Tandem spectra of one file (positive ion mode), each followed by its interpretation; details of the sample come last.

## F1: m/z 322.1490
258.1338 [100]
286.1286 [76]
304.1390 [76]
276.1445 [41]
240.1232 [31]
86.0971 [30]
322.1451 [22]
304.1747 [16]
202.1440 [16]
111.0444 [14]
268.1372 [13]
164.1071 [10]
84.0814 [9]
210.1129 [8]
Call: Likely formula C13H23NO8 ([M+H]+, ion C13H24NO8+). Retention 80 s.
Annotated peaks: 304.1390 = C13H22NO7+ loss of H2O; 286.1286 = C13H20NO6+ loss of 2 H2O; 276.1445 = C12H22NO6+ loss of CH2O2; 258.1338 = C12H20NO5+ loss of CH2O2 + H2O; 240.1232 = C12H18NO4+ loss of CH6O4; 210.1129 = C11H16NO3+; 202.1440 = C10H20NO3+; 164.1071 = C10H14NO+; 111.0444 = C6H7O2+; 86.0971 = C5H12N+; 84.0814 = C5H10N+

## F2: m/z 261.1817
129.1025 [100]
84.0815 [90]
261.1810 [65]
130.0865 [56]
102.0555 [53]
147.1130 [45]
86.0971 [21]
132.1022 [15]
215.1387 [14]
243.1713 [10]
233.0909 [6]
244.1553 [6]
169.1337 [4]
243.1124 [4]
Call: Level 3: related to the [M+H]+ ion of H-Lys-Leu-OH, CC(C)CC(NC(=O)C(N)CCCCN)C(=O)O, with +O -HN (+0.9840 Da). Formula C12H24N2O4, [M+H]+. The scaffold is a hypothesis. Retention 97 s.
Annotated peaks: 261.1810 = C12H25N2O4+ (precursor); 244.1553 = C12H22NO4+ loss of NH3; 243.1713 = C12H23N2O3+ loss of H2O; 147.1130 = C6H15N2O2+; 132.1022 = C6H14NO2+; 130.0865 = C6H12NO2+; 129.1025 = C6H13N2O+; 102.0555 = C4H8NO2+; 86.0971 = C5H12N+; 84.0815 = C5H10N+

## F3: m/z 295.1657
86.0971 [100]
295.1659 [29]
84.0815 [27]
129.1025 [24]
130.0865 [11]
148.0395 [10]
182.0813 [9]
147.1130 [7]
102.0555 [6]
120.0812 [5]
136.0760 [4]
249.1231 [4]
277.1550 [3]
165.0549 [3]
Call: Likely formula C15H22N2O4 ([M+H]+, ion C15H23N2O4+). Retention 145 s.
Annotated peaks: 295.1659 = C15H23N2O4+ (precursor); 249.1231 = C13H17N2O3+ loss of C2H6O; 182.0813 = C9H12NO3+; 148.0395 = C8H6NO2+; 147.1130 = C6H15N2O2+; 136.0760 = C8H10NO+; 130.0865 = C6H12NO2+; 129.1025 = C6H13N2O+; 120.0812 = C8H10N+; 102.0555 = C4H8NO2+; 86.0971 = C5H12N+; 84.0815 = C5H10N+

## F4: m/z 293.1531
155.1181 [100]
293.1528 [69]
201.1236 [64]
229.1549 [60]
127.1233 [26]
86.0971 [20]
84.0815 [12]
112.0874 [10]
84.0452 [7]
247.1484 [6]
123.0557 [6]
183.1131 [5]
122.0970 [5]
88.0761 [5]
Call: C12H25N2O4S+ fits the precursor and fragments; [M+H]+ of C12H24N2O4S. Structure not assigned. Retention 122 s.
Annotated peaks: 293.1528 = C12H25N2O4S+ (precursor); 247.1484 = C11H23N2O2S+ loss of CH2O2; 229.1549 = C11H21N2O3+ loss of CH4OS; 201.1236 = C9H17N2O3+ loss of C3H8OS; 183.1131 = C9H15N2O2+; 155.1181 = C8H15N2O+; 127.1233 = C7H15N2+; 123.0557 = C6H7N2O+; 122.0970 = C8H12N+; 88.0761 = C4H10NO+; 86.0971 = C5H12N+; 84.0815 = C5H10N+; 84.0452 = C4H6NO+

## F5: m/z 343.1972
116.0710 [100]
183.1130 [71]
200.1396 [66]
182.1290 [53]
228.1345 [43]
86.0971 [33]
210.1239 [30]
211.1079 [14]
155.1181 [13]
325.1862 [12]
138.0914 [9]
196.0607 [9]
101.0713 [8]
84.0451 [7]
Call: Likely formula C15H26N4O5 ([M+H]+, ion C15H27N4O5+). Retention 88 s.
Annotated peaks: 228.1345 = C10H18N3O3+; 211.1079 = C10H15N2O3+; 210.1239 = C10H16N3O2+; 200.1396 = C9H18N3O2+; 196.0607 = C9H10NO4+; 183.1130 = C9H15N2O2+; 182.1290 = C9H16N3O+; 155.1181 = C8H15N2O+; 138.0914 = C8H12NO+; 116.0710 = C5H10NO2+; 101.0713 = C4H9N2O+; 86.0971 = C5H12N+; 84.0451 = C4H6NO+

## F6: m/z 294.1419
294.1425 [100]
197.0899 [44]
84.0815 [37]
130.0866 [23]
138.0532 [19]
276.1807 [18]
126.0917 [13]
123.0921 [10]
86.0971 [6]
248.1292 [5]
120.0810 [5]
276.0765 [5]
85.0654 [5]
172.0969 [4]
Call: Likely formula C12H21N3O4 ([M+Na]+, ion C12H21N3NaO4+). Retention 72 s.
Chance of each structure for C12H21N3O4 [M+Na]+: Gly-Val-Pro, CC(C)C(NC(=O)CN)C(=O)N1CCCC1C(=O)O 0.44; other 0.56
Annotated peaks: 294.1425 = C12H21N3NaO4+ (precursor); 197.0899 = C7H14N2NaO3+ loss of C5H7NO; 172.0969 = C8H14NO3+; 138.0532 = C5H9NNaO2+; 130.0866 = C6H12NO2+; 126.0917 = C7H12NO+; 123.0921 = C7H11N2+; 120.0810 = C8H10N+; 86.0971 = C5H12N+; 85.0654 = C5H9O+; 84.0815 = C5H10N+

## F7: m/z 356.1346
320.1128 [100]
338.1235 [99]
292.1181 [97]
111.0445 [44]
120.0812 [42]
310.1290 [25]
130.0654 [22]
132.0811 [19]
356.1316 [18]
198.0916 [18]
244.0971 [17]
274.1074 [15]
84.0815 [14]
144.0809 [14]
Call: Likely formula C16H21NO8 ([M+H]+, ion C16H22NO8+). Retention 139 s.
Chance of each structure for C16H21NO8 [M+H]+: COC1C(C(=O)NC(Cc2ccccc2)C(=O)O)OC(O)C(O)C1O (in silico) 0.10; COC1C(O)OC(C(=O)NC(Cc2ccccc2)C(=O)O)C(O)C1O (in silico) 0.03; other 0.87
Annotated peaks: 356.1316 = C16H22NO8+ (precursor); 338.1235 = C16H20NO7+ loss of H2O; 320.1128 = C16H18NO6+ loss of 2 H2O; 310.1290 = C15H20NO6+ loss of CH2O2; 292.1181 = C15H18NO5+ loss of CH2O2 + H2O; 274.1074 = C15H16NO4+ loss of CH6O4; 244.0971 = C14H14NO3+; 198.0916 = C13H12NO+; 144.0809 = C10H10N+; 132.0811 = C9H10N+; 130.0654 = C9H8N+; 120.0812 = C8H10N+; 111.0445 = C6H7O2+; 84.0815 = C5H10N+

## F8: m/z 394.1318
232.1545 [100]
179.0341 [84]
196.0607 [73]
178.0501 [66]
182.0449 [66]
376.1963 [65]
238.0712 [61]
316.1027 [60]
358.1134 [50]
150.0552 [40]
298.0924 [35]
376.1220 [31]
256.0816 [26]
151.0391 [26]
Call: Likely formula C15H23NO11 ([M+H]+, ion C15H24NO11+). Retention 132 s.
Chance of each structure for C15H23NO11 [M+H]+: CC(=O)NC1C(O)CC(O)(C(=O)O)OC1C(OC(C)=O)C(O)COC(C)=O 0.24; CC(=O)NC1C(O)CC(O)(C(=O)O)OC1C(O)C(COC(C)=O)OC(C)=O 0.07; CC(=O)NC(C(O)CC(=O)C(=O)O)C(O)C(OC(C)=O)C(O)COC(C)=O 0.04; other 0.65
Annotated peaks: 358.1134 = C15H20NO9+ loss of 2 H2O; 316.1027 = C13H18NO8+ loss of C2H6O3; 298.0924 = C13H16NO7+ loss of C2H8O4; 256.0816 = C11H14NO6+; 232.1545 = C11H22NO4+; 196.0607 = C9H10NO4+; 182.0449 = C8H8NO4+; 179.0341 = C9H7O4+; 178.0501 = C9H8NO3+; 151.0391 = C8H7O3+; 150.0552 = C8H8NO2+

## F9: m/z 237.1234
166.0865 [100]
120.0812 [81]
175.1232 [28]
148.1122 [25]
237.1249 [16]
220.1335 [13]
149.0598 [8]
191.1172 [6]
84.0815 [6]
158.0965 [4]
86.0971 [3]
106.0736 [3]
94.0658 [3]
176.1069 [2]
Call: The ion is C12H17N2O3+. Class: Carboxylic acids and derivatives. May be an in-source fragment. Retention 109 s.
Annotated peaks: 237.1249 = C12H17N2O3+ (precursor); 175.1232 = C11H15N2+ loss of CH2O3; 166.0865 = C9H12NO2+ loss of C3H5NO; 158.0965 = C11H12N+ loss of CH5NO3; 149.0598 = C9H9O2+ loss of C3H8N2O; 148.1122 = C10H14N+ loss of C2H3NO3; 120.0812 = C8H10N+; 84.0815 = C5H10N+

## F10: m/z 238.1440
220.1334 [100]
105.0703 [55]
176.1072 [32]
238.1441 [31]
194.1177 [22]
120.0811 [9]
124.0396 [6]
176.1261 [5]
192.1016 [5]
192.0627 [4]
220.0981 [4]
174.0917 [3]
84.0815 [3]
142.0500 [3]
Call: Likely formula C13H19NO3 ([M+H]+, ion C13H20NO3+). Retention 94 s.
Annotated peaks: 238.1441 = C13H20NO3+ (precursor); 220.1334 = C13H18NO2+ loss of H2O; 194.1177 = C11H16NO2+ loss of C2H4O; 192.1016 = C11H14NO2+ loss of C2H6O; 176.1072 = C11H14NO+ loss of C2H6O2; 124.0396 = C6H6NO2+; 120.0811 = C8H10N+; 105.0703 = C8H9+

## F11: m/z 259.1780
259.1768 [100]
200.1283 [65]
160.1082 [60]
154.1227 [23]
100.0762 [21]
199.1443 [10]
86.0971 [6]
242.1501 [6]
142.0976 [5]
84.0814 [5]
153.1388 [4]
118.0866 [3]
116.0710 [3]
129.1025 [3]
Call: Likely formula C11H22N4O3 ([M+H]+, ion C11H23N4O3+). Class: Carboxylic acids and derivatives. Retention 139 s.
Chance of each structure for C11H22N4O3 [M+H]+: CC(C)C(NC(=O)CCCCNC(=N)N)C(=O)O (in silico) 0.19; other 0.81
Annotated peaks: 259.1768 = C11H23N4O3+ (precursor); 242.1501 = C11H20N3O3+ loss of NH3; 200.1283 = C10H18NO3+ loss of CH5N3; 199.1443 = C10H19N2O2+ loss of CH4N2O; 160.1082 = C6H14N3O2+ loss of C5H9NO; 154.1227 = C9H16NO+; 153.1388 = C9H17N2+; 142.0976 = C6H12N3O+; 129.1025 = C6H13N2O+; 118.0866 = C5H12NO2+; 116.0710 = C5H10NO2+; 100.0762 = C5H10NO+; 86.0971 = C5H12N+; 84.0814 = C5H10N+

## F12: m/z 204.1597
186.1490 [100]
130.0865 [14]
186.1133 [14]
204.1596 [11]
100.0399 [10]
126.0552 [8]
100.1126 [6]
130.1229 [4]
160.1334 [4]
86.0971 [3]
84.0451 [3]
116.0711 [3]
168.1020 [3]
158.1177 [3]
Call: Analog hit: a known compound | CCCC(C)NC(C=O)C(O)C(O)C(O)CO | [M+H]+ | delta -46.0055 | -CH2O2. Formula C10H21NO3, [M+H]+. The scaffold is a hypothesis. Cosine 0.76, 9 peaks. Retention 82 s.
Annotated peaks: 204.1596 = C10H22NO3+ (precursor); 186.1490 = C10H20NO2+ loss of H2O; 130.1229 = C7H16NO+ loss of C3H6O2; 116.0711 = C5H10NO2+ loss of C5H12O; 84.0451 = C4H6NO+

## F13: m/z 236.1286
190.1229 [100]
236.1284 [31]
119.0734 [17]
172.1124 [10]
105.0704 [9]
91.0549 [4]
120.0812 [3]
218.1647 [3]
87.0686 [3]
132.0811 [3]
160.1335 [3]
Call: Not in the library, but it fragments like a known compound (CC(O)CNC(Cc1ccccc1)C(=O)O) offset by +12.0000 = +C. Ion C13H18NO3+, neutral C13H17NO3. The formula is firmer than the structure. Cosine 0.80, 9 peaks. Retention 125 s.
Annotated peaks: 236.1284 = C13H18NO3+ (precursor); 190.1229 = C12H16NO+ loss of CH2O2; 172.1124 = C12H14N+ loss of CH2O2 + H2O; 132.0811 = C9H10N+; 120.0812 = C8H10N+; 105.0704 = C8H9+; 91.0549 = C7H7+

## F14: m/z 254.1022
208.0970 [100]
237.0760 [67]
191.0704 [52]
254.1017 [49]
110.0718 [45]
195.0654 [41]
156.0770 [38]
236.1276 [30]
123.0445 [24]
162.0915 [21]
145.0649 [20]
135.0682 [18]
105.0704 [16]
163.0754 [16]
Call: The ion is C12H16NO5+. Class: Carboxylic acids and derivatives. Retention 142 s.
Annotated peaks: 254.1017 = C12H16NO5+ (precursor); 237.0760 = C12H13O5+ loss of NH3; 208.0970 = C11H14NO3+ loss of CH2O2; 195.0654 = C10H11O4+ loss of C2H5NO; 191.0704 = C11H11O3+ loss of CH5NO2; 163.0754 = C10H11O2+ loss of C2H5NO3; 162.0915 = C10H12NO+ loss of C2H4O4; 145.0649 = C10H9O+; 135.0682 = C8H9NO+•; 123.0445 = C7H7O2+; 105.0704 = C8H9+

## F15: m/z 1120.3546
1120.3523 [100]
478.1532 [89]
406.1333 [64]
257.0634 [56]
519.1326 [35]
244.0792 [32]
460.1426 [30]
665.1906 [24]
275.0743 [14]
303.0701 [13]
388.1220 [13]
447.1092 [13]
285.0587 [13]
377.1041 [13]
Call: Not annotated. Retention 135 s.

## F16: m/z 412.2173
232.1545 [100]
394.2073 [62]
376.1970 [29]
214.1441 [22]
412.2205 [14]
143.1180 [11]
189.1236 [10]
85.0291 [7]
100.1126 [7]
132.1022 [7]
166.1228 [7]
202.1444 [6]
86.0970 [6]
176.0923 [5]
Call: Best ion formula, uncertain: C17H34NO10+. Retention 58 s.
Annotated peaks: 412.2205 = C17H34NO10+ (precursor); 394.2073 = C17H32NO9+ loss of H2O; 376.1970 = C17H30NO8+ loss of 2 H2O; 232.1545 = C11H22NO4+; 214.1441 = C11H20NO3+; 202.1444 = C10H20NO3+; 176.0923 = C7H14NO4+; 166.1228 = C10H16NO+; 132.1022 = C6H14NO2+; 100.1126 = C6H14N+; 86.0970 = C5H12N+; 85.0291 = C4H5O2+

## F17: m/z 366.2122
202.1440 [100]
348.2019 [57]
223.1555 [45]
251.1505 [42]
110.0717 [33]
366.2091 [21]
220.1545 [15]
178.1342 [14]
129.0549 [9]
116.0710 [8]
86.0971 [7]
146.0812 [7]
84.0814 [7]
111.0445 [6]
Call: Formula only (level 4): ion C16H32NO8+; adduct uncertain. Retention 133 s.
Annotated peaks: 366.2091 = C16H32NO8+ (precursor); 348.2019 = C16H30NO7+ loss of H2O; 251.1505 = C11H23O6+; 223.1555 = C10H23O5+; 220.1545 = C10H22NO4+; 202.1440 = C10H20NO3+; 146.0812 = C6H12NO3+; 129.0549 = C6H9O3+; 116.0710 = C5H10NO2+; 111.0445 = C6H7O2+; 86.0971 = C5H12N+; 84.0814 = C5H10N+

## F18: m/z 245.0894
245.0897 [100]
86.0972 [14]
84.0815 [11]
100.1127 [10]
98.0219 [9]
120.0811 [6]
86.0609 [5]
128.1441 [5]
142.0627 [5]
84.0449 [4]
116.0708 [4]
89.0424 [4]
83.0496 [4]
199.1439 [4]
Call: Likely formula C11H14N2O3 ([M+Na]+, ion C11H14N2NaO3+). Class: Carboxylic acids and derivatives. Retention 97 s.
Chance of each structure for C11H14N2O3 [M+Na]+: Glycyl-phenylalanine, NCC(=O)NC(Cc1ccccc1)C(=O)O 0.19; other 0.81
Annotated peaks: 245.0897 = C11H14N2NaO3+ (precursor); 142.0627 = C8H9NNa+; 120.0811 = C8H10N+; 116.0708 = C5H10NO2+; 98.0219 = C2H5NNaO2+; 86.0972 = C5H12N+; 86.0609 = C4H8NO+; 84.0815 = C5H10N+; 84.0449 = C4H6NO+; 83.0496 = C5H7O+

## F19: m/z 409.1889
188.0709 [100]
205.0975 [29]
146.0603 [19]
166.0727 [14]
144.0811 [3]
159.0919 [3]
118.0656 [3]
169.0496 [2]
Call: The ion is C22H25N4O4+. Retention 122 s.
Chance of each structure for C11H12N2O2 [2M+H]+: Tryptophan, NC(Cc1c[nH]c2ccccc12)C(=O)O 0.30; other 0.70
Annotated peaks: 205.0975 = C11H13N2O2+; 188.0709 = C11H10NO2+; 146.0603 = C9H8NO+

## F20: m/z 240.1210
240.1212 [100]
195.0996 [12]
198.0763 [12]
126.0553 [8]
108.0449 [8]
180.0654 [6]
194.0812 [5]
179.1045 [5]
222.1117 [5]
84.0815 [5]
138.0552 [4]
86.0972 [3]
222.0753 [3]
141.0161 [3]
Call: The ion is C10H19NNaO4+. Another ion of the same compound would help confirm this. Retention 145 s.
Annotated peaks: 240.1212 = C10H19NNaO4+ (precursor); 195.0996 = C9H16NaO3+ loss of CH3NO; 179.1045 = C9H16NaO2+ loss of CH3NO2; 141.0161 = C4H6NaO4+ loss of C6H13N; 138.0552 = C7H8NO2+; 126.0553 = C6H8NO2+; 108.0449 = C6H6NO+; 86.0972 = C5H12N+; 84.0815 = C5H10N+

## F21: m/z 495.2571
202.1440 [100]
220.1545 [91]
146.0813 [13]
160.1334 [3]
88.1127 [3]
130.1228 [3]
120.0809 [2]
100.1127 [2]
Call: Not annotated. Retention 39 s.

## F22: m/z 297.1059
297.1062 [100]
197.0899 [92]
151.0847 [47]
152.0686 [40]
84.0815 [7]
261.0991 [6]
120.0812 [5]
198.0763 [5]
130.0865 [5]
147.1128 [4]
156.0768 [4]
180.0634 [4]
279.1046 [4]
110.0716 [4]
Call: Likely formula C11H18N2O6 ([M+Na]+, ion C11H18N2NaO6+). Class: Carboxylic acids and derivatives. Retention 41 s.
Annotated peaks: 297.1062 = C11H18N2NaO6+ (precursor); 198.0763 = C9H12NO4+ loss of C2H6NNaO2; 197.0899 = C7H14N2NaO3+; 180.0634 = C7H11NNaO3+; 152.0686 = C6H11NNaO2+; 151.0847 = C6H12N2NaO+; 147.1128 = C6H15N2O2+; 130.0865 = C6H12NO2+; 120.0812 = C8H10N+; 84.0815 = C5H10N+

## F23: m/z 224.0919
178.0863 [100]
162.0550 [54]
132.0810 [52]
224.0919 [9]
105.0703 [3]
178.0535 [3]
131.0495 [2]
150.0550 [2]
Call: The ion is C11H14NO4+. Retention 56 s.
Annotated peaks: 224.0919 = C11H14NO4+ (precursor); 178.0863 = C10H12NO2+ loss of CH2O2; 162.0550 = C9H8NO2+ loss of C2H6O2; 132.0810 = C9H10N+ loss of C2H4O4

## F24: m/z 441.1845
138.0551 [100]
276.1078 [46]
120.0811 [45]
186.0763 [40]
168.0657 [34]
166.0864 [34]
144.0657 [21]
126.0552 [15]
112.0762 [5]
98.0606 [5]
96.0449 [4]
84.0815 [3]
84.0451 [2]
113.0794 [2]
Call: Likely formula C20H28N2O9 ([M+H]+, ion C20H29N2O9+). Retention 39 s.
Annotated peaks: 276.1078 = C11H18NO7+; 186.0763 = C8H12NO4+; 168.0657 = C8H10NO3+; 166.0864 = C9H12NO2+; 144.0657 = C6H10NO3+; 138.0551 = C7H8NO2+; 126.0552 = C6H8NO2+; 120.0811 = C8H10N+; 112.0762 = C6H10NO+; 98.0606 = C5H8NO+; 96.0449 = C5H6NO+

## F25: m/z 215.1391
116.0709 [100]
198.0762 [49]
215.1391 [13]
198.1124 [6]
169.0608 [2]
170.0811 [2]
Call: Likely formula C10H18N2O3 ([M+H]+, ion C10H19N2O3+). Retention 41 s.
Annotated peaks: 215.1391 = C10H19N2O3+ (precursor); 198.1124 = C10H16NO3+ loss of NH3; 116.0709 = C5H10NO2+ loss of C5H9NO

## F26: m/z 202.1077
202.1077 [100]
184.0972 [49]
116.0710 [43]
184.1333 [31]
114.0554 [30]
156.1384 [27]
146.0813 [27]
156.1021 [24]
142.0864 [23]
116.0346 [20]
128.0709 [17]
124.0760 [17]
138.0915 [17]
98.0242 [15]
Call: The ion is C9H16NO4+. Retention 75 s.
Chance of each structure for C9H17NO5 [M+H-H2O]+: pantothenic acid, CC(C)(CO)C(O)C(=O)NCCC(=O)O 0.11; other 0.89
Annotated peaks: 202.1077 = C9H16NO4+ (precursor); 184.0972 = C9H14NO3+ loss of H2O; 156.1021 = C8H14NO2+ loss of CH2O2; 146.0813 = C6H12NO3+ loss of C3H4O; 142.0864 = C7H12NO2+ loss of C2H4O2; 138.0915 = C8H12NO+ loss of CH2O2 + H2O; 128.0709 = C6H10NO2+ loss of C3H6O2; 124.0760 = C7H10NO+ loss of C2H6O3; 116.0710 = C5H10NO2+ loss of C4H6O2; 116.0346 = C4H6NO3+ loss of C5H10O; 114.0554 = C5H8NO2+ loss of C4H8O2; 98.0242 = C4H4NO2+

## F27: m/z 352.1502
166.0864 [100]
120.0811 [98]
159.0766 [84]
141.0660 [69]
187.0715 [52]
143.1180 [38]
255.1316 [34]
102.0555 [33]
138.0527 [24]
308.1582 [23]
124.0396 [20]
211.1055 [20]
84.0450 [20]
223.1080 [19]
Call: Likely formula C16H21N3O6 ([M+H]+, ion C16H22N3O6+). Retention 155 s.
Chance of each structure for C16H21N3O6 [M+H]+: Gly-Glu-Phe, NCC(=O)NC(CCC(=O)O)C(=O)NC(Cc1ccccc1)C(=O)O 0.10; Glu-Gly-Phe, NC(CCC(=O)O)C(=O)NCC(=O)NC(Cc1ccccc1)C(=O)O 0.07; other 0.83
Annotated peaks: 223.1080 = C11H15N2O3+; 187.0715 = C7H11N2O4+; 166.0864 = C9H12NO2+; 159.0766 = C6H11N2O3+; 143.1180 = C7H15N2O+; 141.0660 = C6H9N2O2+; 124.0396 = C6H6NO2+; 120.0811 = C8H10N+; 102.0555 = C4H8NO2+; 84.0450 = C4H6NO+

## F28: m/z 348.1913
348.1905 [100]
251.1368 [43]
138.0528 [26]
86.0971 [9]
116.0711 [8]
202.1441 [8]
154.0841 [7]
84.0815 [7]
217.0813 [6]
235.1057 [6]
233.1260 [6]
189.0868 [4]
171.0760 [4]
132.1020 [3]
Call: Likely formula C16H27N3O4 ([M+Na]+, ion C16H27N3NaO4+). Retention 134 s.
Chance of each structure for C16H27N3O4 [M+Na]+: Ile-Pro-Pro, CCC(C)C(N)C(=O)N1CCCC1C(=O)N1CCCC1C(=O)O 0.38; Leu-Pro-Pro, CC(C)CC(N)C(=O)N1CCCC1C(=O)N1CCCC1C(=O)O 0.35; other 0.27
Annotated peaks: 348.1905 = C16H27N3NaO4+ (precursor); 251.1368 = C11H20N2NaO3+ loss of C5H7NO; 235.1057 = C10H16N2NaO3+; 233.1260 = C11H18N2NaO2+; 202.1441 = C10H20NO3+; 189.0868 = C7H13N2O4+; 171.0760 = C7H11N2O3+; 154.0841 = C6H13NNaO2+; 138.0528 = C5H9NNaO2+; 132.1020 = C6H14NO2+; 116.0711 = C5H10NO2+; 86.0971 = C5H12N+; 84.0815 = C5H10N+

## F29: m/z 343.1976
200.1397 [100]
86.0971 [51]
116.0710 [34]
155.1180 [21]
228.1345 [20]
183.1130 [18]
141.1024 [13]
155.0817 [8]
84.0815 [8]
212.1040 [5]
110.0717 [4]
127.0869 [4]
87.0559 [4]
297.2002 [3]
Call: Likely formula C15H26N4O5 ([M+H]+, ion C15H27N4O5+). Retention 150 s.
Annotated peaks: 228.1345 = C10H18N3O3+; 212.1040 = C9H14N3O3+; 200.1397 = C9H18N3O2+; 183.1130 = C9H15N2O2+; 155.1180 = C8H15N2O+; 155.0817 = C7H11N2O2+; 141.1024 = C7H13N2O+; 116.0710 = C5H10NO2+; 86.0971 = C5H12N+; 84.0815 = C5H10N+

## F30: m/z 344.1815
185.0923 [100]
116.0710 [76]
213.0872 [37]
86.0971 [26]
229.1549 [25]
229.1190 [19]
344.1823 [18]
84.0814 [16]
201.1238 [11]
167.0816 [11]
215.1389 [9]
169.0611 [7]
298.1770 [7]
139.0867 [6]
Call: Likely formula C15H25N3O6 ([M+H]+, ion C15H26N3O6+). Retention 157 s.
Annotated peaks: 344.1823 = C15H26N3O6+ (precursor); 298.1770 = C14H24N3O4+ loss of CH2O2; 229.1549 = C11H21N2O3+; 229.1190 = C10H17N2O4+; 215.1389 = C10H19N2O3+; 213.0872 = C9H13N2O4+; 201.1238 = C9H17N2O3+; 185.0923 = C8H13N2O3+; 169.0611 = C7H9N2O3+; 167.0816 = C8H11N2O2+; 139.0867 = C7H11N2O+; 116.0710 = C5H10NO2+; 86.0971 = C5H12N+; 84.0814 = C5H10N+

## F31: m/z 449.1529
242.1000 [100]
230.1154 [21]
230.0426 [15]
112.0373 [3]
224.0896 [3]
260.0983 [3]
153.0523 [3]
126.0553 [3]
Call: No annotation. Retention 74 s.

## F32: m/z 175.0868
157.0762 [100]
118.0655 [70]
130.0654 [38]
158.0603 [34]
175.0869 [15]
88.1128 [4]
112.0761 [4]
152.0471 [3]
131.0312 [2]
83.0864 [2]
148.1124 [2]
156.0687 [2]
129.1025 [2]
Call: Likely formula C10H10N2O ([M+H]+, ion C10H11N2O+). Retention 88 s.
Chance of each structure for C10H10N2O [M+H]+: 2-amino-1-(1H-indol-3-yl)ethanone, NCC(=O)c1c[nH]c2ccccc12 0.33; other 0.67
Annotated peaks: 175.0869 = C10H11N2O+ (precursor); 158.0603 = C10H8NO+ loss of NH3; 157.0762 = C10H9N2+ loss of H2O; 130.0654 = C9H8N+ loss of CH3NO; 118.0655 = C8H8N+ loss of C2H3NO

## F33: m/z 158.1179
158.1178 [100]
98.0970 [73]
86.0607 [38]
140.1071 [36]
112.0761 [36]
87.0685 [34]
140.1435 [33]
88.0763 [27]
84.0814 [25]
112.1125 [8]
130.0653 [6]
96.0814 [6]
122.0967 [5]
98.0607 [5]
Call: Likely formula C8H15NO2 ([M+H]+, ion C8H16NO2+). Retention 99 s.
Annotated peaks: 158.1178 = C8H16NO2+ (precursor); 140.1071 = C8H14NO+ loss of H2O; 122.0967 = C8H12N+ loss of 2 H2O; 112.1125 = C7H14N+ loss of CH2O2; 112.0761 = C6H10NO+ loss of C2H6O; 98.0970 = C6H12N+ loss of C2H4O2; 98.0607 = C5H8NO+ loss of C3H8O; 96.0814 = C6H10N+ loss of C2H6O2; 88.0763 = C4H10NO+ loss of C4H6O; 86.0607 = C4H8NO+ loss of C4H8O; 84.0814 = C5H10N+ loss of C3H6O2

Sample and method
Organism: Mus musculus
MS platform: Q Exactive
Preparation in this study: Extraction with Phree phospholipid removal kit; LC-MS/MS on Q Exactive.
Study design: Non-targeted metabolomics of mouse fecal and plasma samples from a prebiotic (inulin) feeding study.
Extract: Phree phospholipid removal kit
Treatment: inulin prebiotic
Material: feces
Study: Plasma and Fecal Samples
Keywords: metabolomics, plasma
Repository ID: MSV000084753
